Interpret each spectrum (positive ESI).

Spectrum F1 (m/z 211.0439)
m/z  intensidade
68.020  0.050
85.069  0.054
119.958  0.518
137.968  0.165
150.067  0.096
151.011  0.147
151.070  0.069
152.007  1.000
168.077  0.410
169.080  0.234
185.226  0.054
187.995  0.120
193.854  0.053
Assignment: Unknown. Eluted at 7.3 min.

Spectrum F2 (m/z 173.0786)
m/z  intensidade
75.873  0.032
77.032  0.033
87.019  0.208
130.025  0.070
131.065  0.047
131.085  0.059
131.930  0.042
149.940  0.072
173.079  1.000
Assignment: Not annotated. Eluted at 7.3 min.

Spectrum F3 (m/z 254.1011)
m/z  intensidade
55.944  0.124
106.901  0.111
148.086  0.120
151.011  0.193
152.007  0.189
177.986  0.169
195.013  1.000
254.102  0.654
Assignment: Unassigned. Eluted at 7.1 min.

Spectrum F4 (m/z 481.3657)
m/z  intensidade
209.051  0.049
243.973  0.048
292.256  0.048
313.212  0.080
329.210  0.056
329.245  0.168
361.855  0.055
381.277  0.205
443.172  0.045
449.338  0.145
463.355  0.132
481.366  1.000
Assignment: No annotation. Eluted at 7.0 min.

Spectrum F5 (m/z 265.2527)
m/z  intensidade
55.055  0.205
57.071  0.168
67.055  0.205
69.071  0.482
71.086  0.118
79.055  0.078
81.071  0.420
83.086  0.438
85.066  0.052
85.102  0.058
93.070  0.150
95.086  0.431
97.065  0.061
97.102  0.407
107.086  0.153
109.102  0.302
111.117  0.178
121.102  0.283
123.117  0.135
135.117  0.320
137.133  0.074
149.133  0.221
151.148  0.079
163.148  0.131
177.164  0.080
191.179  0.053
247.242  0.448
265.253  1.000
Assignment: Ion C18H33O+, likely [M+H-H2O]+ of C18H34O2; structure open. Likely class: Fatty Acyls. Eluted at 6.9 min.
Peaks:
  m/z 265.253 C18H33O+ (precursor)
  m/z 247.242 C18H31+ loss of H2O
  m/z 191.179 C14H23+ loss of C4H10O
  m/z 177.164 C13H21+ loss of C5H12O
  m/z 163.148 C12H19+
  m/z 151.148 C11H19+
  m/z 149.133 C11H17+
  m/z 137.133 C10H17+
  m/z 135.117 C10H15+
  m/z 123.117 C9H15+
  m/z 121.102 C9H13+
  m/z 111.117 C8H15+
  m/z 109.102 C8H13+
  m/z 107.086 C8H11+
  m/z 97.102 C7H13+
  m/z 97.065 C6H9O+
  m/z 95.086 C7H11+
  m/z 93.070 C7H9+
  m/z 85.102 C6H13+
  m/z 85.066 C5H9O+
  m/z 83.086 C6H11+
  m/z 81.071 C6H9+
  m/z 79.055 C6H7+
  m/z 71.086 C5H11+
  m/z 69.071 C5H9+
  m/z 67.055 C5H7+
  m/z 57.071 C4H9+
  m/z 55.055 C4H7+

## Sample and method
Organism or sample type: Homo sapiens
Mass spectrometer: Q Exactive
Extract: methanol-water (1:1)
Time: visit T2
Material: feces
Treatment: anti-inflammatory diet
Method: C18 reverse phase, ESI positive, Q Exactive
Clinical group: rheumatoid arthritis
Study: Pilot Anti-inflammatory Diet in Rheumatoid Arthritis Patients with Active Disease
